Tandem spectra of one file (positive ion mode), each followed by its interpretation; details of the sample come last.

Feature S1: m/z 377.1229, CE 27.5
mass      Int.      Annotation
65.0395   76        C5H5+
71.0135   62        C3H3O2+
95.0497   79        C6H7O+
107.0495  99        C7H7O+
111.0446  59        C6H7O2+
123.0443  63        C7H7O2+
125.0601  102       C7H9O2+
135.0441  110       C8H7O2+
137.0597  80        C8H9O2+
147.0441  98        C9H7O2+
150.0674  77
151.0390  999       C8H7O3+
153.0546  124       C8H9O3+
161.0598  62        C10H9O2+
163.0390  57        C9H7O3+
167.0702  79        C9H11O3+
177.0548  68        C10H9O3+
178.0624  391       C10H10O3+•
179.0698  57        C10H11O3+
181.0495  216       C9H9O4+
195.0656  76        C10H11O4+
196.0730  289       C10H12O4+•
Annotation?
C19H21O8+; most likely C19H20O8 as [M+H]+. No structure assigned. Estimated probability 0.80.

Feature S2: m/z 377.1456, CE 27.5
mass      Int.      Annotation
53.0394   26        C4H5+
57.0344   76        C3H5O+
61.0293   32        C2H5O2+
69.0343   153       C4H5O+
71.0135   34        C3H3O2+
71.0499   42        C4H7O+
73.0291   23        C3H5O2+
75.0448   29        C3H7O2+
81.0342   47        C5H5O+
99.0445   61        C5H7O2+
145.0760  30
170.0710  16
172.0870  340       C10H10N3+
190.0974  18        C10H12N3O+
198.0663  79        C11H8N3O+
200.0820  59        C11H10N3O+
215.1471  18
216.0767  178       C11H10N3O2+
243.0877  762       C12H11N4O2+ from *n1c2nc(=O)[nH]c(=O)c-2nc2cc(C)c(C)cc21
244.0922  38
359.1360  37        C17H19N4O5+
377.1456  999       C17H21N4O6+ (precursor)
Identity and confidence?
[M+H]+ of Riboflavin (C17H20N4O6); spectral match. Cc1cc2nc3c(=O)[nH]c(=O)nc-3n(CC(O)C(O)C(O)CO)c2cc1C.

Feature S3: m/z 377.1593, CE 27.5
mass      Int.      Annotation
79.0549   162       C6H7+
91.0547   122       C7H7+
95.0496   82        C6H7O+
103.0546  251       C8H7+
105.0704  114       C8H9+
107.0495  769       C7H7O+
121.0649  109       C8H9O+
131.0493  103       C9H7O+
135.0442  134       C8H7O2+
135.0805  166       C9H11O+
137.0597  304       C8H9O2+
149.0598  158       C9H9O2+
151.0390  988       C8H7O3+
153.0547  111       C8H9O3+
161.0598  165       C10H9O2+
163.0754  999       C10H11O2+
178.0624  234       C10H10O3+•
181.0859  458       C10H13O3+
189.0911  108       C12H13O2+
195.0653  127       C10H11O4+
196.0731  154       C10H12O4+•
207.1016  84        C12H15O3+
What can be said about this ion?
Composition C20H25O7+; not identified further. Estimated probability 1.00.

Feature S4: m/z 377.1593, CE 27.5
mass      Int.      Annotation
91.0547   150       C7H7+
103.0546  114       C8H7+
105.0702  173       C8H9+
107.0497  103       C7H7O+
119.0494  143       C8H7O+
121.0651  114       C8H9O+
131.0491  105       C9H7O+
133.0649  122       C9H9O+
137.0598  178       C8H9O2+
147.0441  125       C9H7O2+
151.0750  109       C9H11O2+
165.0547  182       C9H9O3+
167.0703  226       C9H11O3+
177.0546  502       C10H9O3+
179.0701  177       C10H11O3+
187.0754  223       C12H11O2+
193.0858  176       C11H13O3+
194.0938  999       C11H14O3+•
195.1004  129
205.0857  253       C12H13O3+
209.0807  529       C11H13O4+
223.0965  111       C12H15O4+
Identity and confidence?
Composition C20H25O7+; not identified further. Estimated probability 0.98.

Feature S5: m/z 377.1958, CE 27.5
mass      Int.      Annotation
67.0551   351       C5H7+
71.0499   570       C4H7O+
93.0704   256       C7H9+
95.0861   560       C7H11+
105.0703  477       C8H9+
107.0860  257       C8H11+
121.0650  282       C8H9O+
133.0650  344       C9H9O+
135.0805  255       C9H11O+
161.0597  371       C10H9O2+
175.0755  288       C11H11O2+
191.0705  294       C11H11O3+
203.0704  499       C12H11O3+
229.1222  275       C15H17O2+
247.1330  497       C15H19O3+
255.1015  792
271.1329  505       C17H19O3+
273.1120  781       C16H17O4+
289.1433  999       C17H21O4+
307.1539  383       C17H23O5+
341.1747  626       C21H25O4+
359.1849  616       C21H27O5+
What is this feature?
C21H29O6+; most likely C21H28O6 as [M+H]+. No structure assigned. Estimated probability 0.84.

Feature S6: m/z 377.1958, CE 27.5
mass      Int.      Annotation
57.0708   26
67.0551   52        C5H7+
69.0342   17
79.0549   46        C6H7+
81.0706   317       C6H9+
93.0705   28
95.0861   68        C7H11+
105.0704  28
107.0858  22
119.0858  20
121.1014  72        C9H13+
123.1171  999       C9H15+
124.1205  32
149.0962  43        C10H13O+
191.0701  31
219.0651  18
237.0756  105       C12H13O5+
247.1330  20
255.0850  42
341.1748  48        C21H25O4+
359.1855  75        C21H27O5+
377.1956  266       C21H29O6+ (precursor)
Annotation?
C21H29O6+; most likely C21H28O6 as [M+H]+. No structure assigned. Estimated probability 0.84.

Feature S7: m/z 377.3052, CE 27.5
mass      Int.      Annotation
55.0551   903       C4H7+
67.0551   266       C5H7+
69.0707   89        C5H9+
71.0863   290       C5H11+
79.0549   296       C6H7+
81.0706   358       C6H9+
83.0863   501       C6H11+
91.0548   162       C7H7+
93.0705   377       C7H9+
95.0861   244       C7H11+
99.0810   259       C6H11O+
105.0704  152       C8H9+
107.0860  228       C8H11+
109.1016  80        C8H13+
119.0858  120       C9H11+
121.1015  254       C9H13+
133.1012  79        C10H13+
135.1170  309       C10H15+
149.1325  98        C11H17+
151.1120  90        C10H15O+
179.1431  999       C12H19O+
277.2162  529       C18H29O2+
What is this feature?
Composition C24H41O3+; not identified further. Likely class: Fatty Acyls. Estimated probability 0.99.

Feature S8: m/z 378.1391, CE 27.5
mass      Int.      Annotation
60.0453   121
85.0289   211       C4H5O2+
95.0494   209       C6H7O+
123.0443  194       C7H7O2+
130.1272  96
140.0468  999       C7H8O3+•
155.0700  426       C8H11O3+
181.0497  135       C9H9O4+
199.0600  890       C9H11O5+
Identity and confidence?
Composition C15H24NO10+; not identified further. Estimated probability 1.00.

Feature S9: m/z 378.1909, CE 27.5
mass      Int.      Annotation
69.0593   331
91.0547   215       C7H7+
107.0496  163       C7H7O+
107.0857  169       C8H11+
119.0492  100       C8H7O+
135.0805  361       C9H11O+
137.0598  787       C8H9O2+
151.0754  514       C9H11O2+
161.0597  738       C10H9O2+
161.0959  158       C11H13O+
163.0753  440       C10H11O2+
175.0755  103       C11H11O2+
181.0856  133       C10H13O3+
189.0909  580       C12H13O2+
195.0804  113       C14H11O+
207.1015  999       C12H15O3+
227.1061  123       C15H15O2+
255.1006  98
287.1284  378       C17H19O4+
313.1440  294       C19H21O4+
331.1530  323
378.1899  103       C20H28NO6+ (precursor)
What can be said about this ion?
C20H28NO6+; most likely C20H24O6 as [M+NH4]+. No structure assigned. Estimated probability 0.98.

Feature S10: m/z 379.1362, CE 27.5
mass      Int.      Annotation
69.9118   15
185.0422  44        C6H10NaO5+
201.0518  40        C10H10NaO3+
216.0757  222       C11H13NaO3+•
217.0833  162       C11H14NaO3+
218.0866  7
348.1181  38        C16H21NaO7+•
349.1255  19        C16H22NaO7+
379.1360  999       C17H24NaO8+ (precursor)
What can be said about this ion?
C17H24NaO8+; most likely C17H24O8 as [M+Na]+. No structure assigned. Estimated probability 0.99.
Ranked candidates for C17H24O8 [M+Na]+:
Acantrifoside E, CC=Cc1cc(OC)c(OC2OC(CO)C(O)C(O)C2O)c(OC)c1 44%
not listed 56%

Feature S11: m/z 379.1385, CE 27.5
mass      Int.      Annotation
65.0392   83        C5H5+
67.0549   44        C5H7+
79.0548   48        C6H7+
85.0290   49        C4H5O2+
91.0548   116       C7H7+
107.0495  44        C7H7O+
119.0496  44        C8H7O+
121.0650  62        C8H9O+
137.0595  51        C8H9O2+
151.0752  61        C9H11O2+
153.0549  39
167.0703  204       C9H11O3+
179.0703  503       C10H11O3+
181.0495  953       C9H9O4+
181.0841  90
207.0651  999       C11H11O4+
208.0693  58
241.0863  63        C15H13O3+
273.1122  68        C16H17O4+
301.1066  110       C17H17O5+
333.1331  161       C18H21O6+
361.1294  55        C19H21O7+
Which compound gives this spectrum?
C19H23O8+; most likely C19H22O8 as [M+H]+. No structure assigned. Estimated probability 0.95.
Ranked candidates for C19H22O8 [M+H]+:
COc1cc(C(=O)C(CO)c2cc(OC)c(O)c(OC)c2)cc(OC)c1O 18%
COc1cc(C(=O)C(CO)Oc2c(OC)cccc2OC)cc(OC)c1O 7%
not listed 75%

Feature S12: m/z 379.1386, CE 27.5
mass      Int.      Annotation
91.0548   146       C7H7+
93.0702   120       C7H9+
103.0545  156       C8H7+
105.0702  369       C8H9+
111.0081  118       C5H3O3+
115.0543  114       C9H7+
121.0650  319       C8H9O+
126.0314  153       C6H6O3+•
133.0648  309       C9H9O+
137.0596  225       C8H9O2+
141.0546  767       C7H9O3+
151.0753  347       C9H11O2+
161.0596  226       C10H9O2+
163.0388  153       C9H7O3+
167.0704  444       C9H11O3+
169.0498  209       C8H9O4+
177.0548  443       C10H9O3+
178.0626  183       C10H10O3+•
181.0862  124       C10H13O3+
193.0858  344       C11H13O3+
225.1119  999       C12H17O4+
335.1121  275       C17H19O7+
Best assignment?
Best ion formula, uncertain: C19H23O8+. Estimated probability 0.68.

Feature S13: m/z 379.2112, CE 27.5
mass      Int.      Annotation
67.0552   83        C5H7+
69.0706   189       C5H9+
81.0706   177       C6H9+
93.0704   146       C7H9+
95.0860   103       C7H11+
105.0702  186       C8H9+
107.0859  102       C8H11+
109.1018  95        C8H13+
119.0858  98        C9H11+
131.0857  113       C10H11+
133.1010  87        C10H13+
135.1170  142       C10H15+
145.1013  181       C11H13+
147.1169  83        C11H15+
187.1482  94        C14H19+
189.0910  171       C12H13O2+
203.1427  117       C14H19O+
231.1380  574       C15H19O2+
325.1790  183       C21H25O3+
343.1903  999       C21H27O4+
344.1931  115
361.2010  685       C21H29O5+
What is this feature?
C21H31O6+; most likely C21H30O6 as [M+H]+. No structure assigned. Estimated probability 0.92.

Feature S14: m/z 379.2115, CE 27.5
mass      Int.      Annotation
67.0550   131       C5H7+
79.0549   98        C6H7+
81.0705   361       C6H9+
91.0548   117       C7H7+
93.0704   329       C7H9+
95.0860   155       C7H11+
105.0703  136       C8H9+
107.0859  415       C8H11+
109.1016  146       C8H13+
123.1170  999       C9H15+
133.1013  190       C10H13+
151.1119  216       C10H15O+
153.0546  146       C8H9O3+
177.0911  103       C11H13O2+
191.0705  118       C11H11O3+
205.0860  491       C12H13O3+
223.0963  407       C12H15O4+
239.0913  88        C12H15O5+
261.1122  105       C15H17O4+
273.1485  350       C17H21O3+
343.1904  506       C21H27O4+
361.2009  323       C21H29O5+
What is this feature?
C21H31O6+; most likely C21H30O6 as [M+H]+. No structure assigned. Estimated probability 0.84.

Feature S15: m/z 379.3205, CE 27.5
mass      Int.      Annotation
55.0550   115       C4H7+
67.0550   296       C5H7+
69.0706   112       C5H9+
71.0863   340       C5H11+
79.0549   324       C6H7+
81.0706   373       C6H9+
83.0862   81        C6H11+
91.0548   229       C7H7+
93.0704   474       C7H9+
95.0860   254       C7H11+
99.0809   320       C6H11O+
105.0702  135       C8H9+
107.0859  253       C8H11+
119.0858  136       C9H11+
121.1014  237       C9H13+
133.1012  92        C10H13+
135.1169  325       C10H15+
149.1325  105       C11H17+
151.1117  131       C10H15O+
161.1326  111       C12H17+
179.1430  999       C12H19O+
277.2161  434       C18H29O2+
Best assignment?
Composition C24H43O3+; not identified further. Estimated probability 0.99.

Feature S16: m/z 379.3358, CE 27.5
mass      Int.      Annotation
67.0550   213       C5H7+
69.0707   136       C5H9+
81.0705   516       C6H9+
93.0704   210       C7H9+
95.0860   551       C7H11+
105.0702  194       C8H9+
107.0860  248       C8H11+
109.1015  257       C8H13+
119.0857  228       C9H11+
121.1014  182       C9H13+
133.1012  171       C10H13+
135.1169  172       C10H15+
145.1013  167       C11H13+
149.1325  140       C11H17+
159.1170  227       C12H15+
161.1325  179       C12H17+
173.1325  175       C13H17+
175.1483  142       C13H19+
187.1481  187       C14H19+
199.1481  214       C15H19+
201.1638  202       C15H21+
379.3358  999       C28H43+ (precursor)
Which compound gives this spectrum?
Composition C28H43+; not identified further. Estimated probability 0.93.

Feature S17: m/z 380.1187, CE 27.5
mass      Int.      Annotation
57.0343   35
60.0453   42
75.0447   39
81.9963   26
85.0291   43        C4H5O2+
86.9241   19
95.0133   701       C5H3O2+
95.0496   21
99.1140   22
113.0238  999       C5H5O3+
131.0343  20
141.0182  84        C6H5O4+
169.0497  455       C8H9O4+
187.0603  506       C8H11O5+
280.7714  26
362.2532  30
Identity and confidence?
Composition C14H22NO11+; not identified further. Estimated probability 1.00.

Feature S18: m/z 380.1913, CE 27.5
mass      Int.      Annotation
67.0551   164       C5H7+
69.0342   66        C4H5O+
81.0343   176       C5H5O+
81.0707   111       C6H9+
85.0291   50        C4H5O2+
91.0551   68        C7H7+
95.0862   83        C7H11+
109.0288  181       C6H5O2+
109.1015  493       C8H13+
127.0395  95        C6H7O3+
137.0602  51        C8H9O2+
137.0962  999       C9H13O+
155.1068  91        C9H15O2+
161.0596  46        C10H9O2+
165.0911  913       C10H13O2+
183.1018  59        C10H15O3+
201.1118  179       C10H17O4+
271.0601  68
291.1217  59
309.1334  397       C16H21O6+
327.1430  145
363.0848  86
Which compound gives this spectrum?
C16H30NO9+; most likely C16H26O9 as [M+NH4]+. No structure assigned. Estimated probability 0.93.

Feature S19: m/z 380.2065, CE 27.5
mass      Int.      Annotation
94.0419   10
122.0366  37
137.0597  999       C8H9O2+
138.0630  47
163.0758  12
181.0859  40        C10H13O3+
Annotation?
Composition C20H30NO6+; not identified further. Likely class: Dibenzylbutane lignans. Estimated probability 1.00.

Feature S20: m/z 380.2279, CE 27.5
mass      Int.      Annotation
65.9647   60
67.0553   76
69.0347   679
71.0499   707       C4H7O+
79.0550   227       C6H7+
81.0707   159       C6H9+
83.0499   75        C5H7O+
91.0549   122       C7H7+
93.0704   166       C7H9+
95.0862   110       C7H11+
97.0651   89        C6H9O+
105.0703  99        C8H9+
107.0861  104       C8H11+
119.0856  79        C9H11+
121.1017  81        C9H13+
147.1170  150       C11H15+
150.1684  66
164.0704  151       C9H10NO2+
165.1276  999       C11H17O+
175.0750  72        C11H11O2+
183.1380  246       C11H19O2+
208.0606  89        C10H10NO4+
Which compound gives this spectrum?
C17H34NO8+; most likely C17H30O8 as [M+NH4]+. No structure assigned. Estimated probability 0.93.

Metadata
Organism listed for the study: Callistemon rigidus
Mass spectrometer: Q Exactive
Project: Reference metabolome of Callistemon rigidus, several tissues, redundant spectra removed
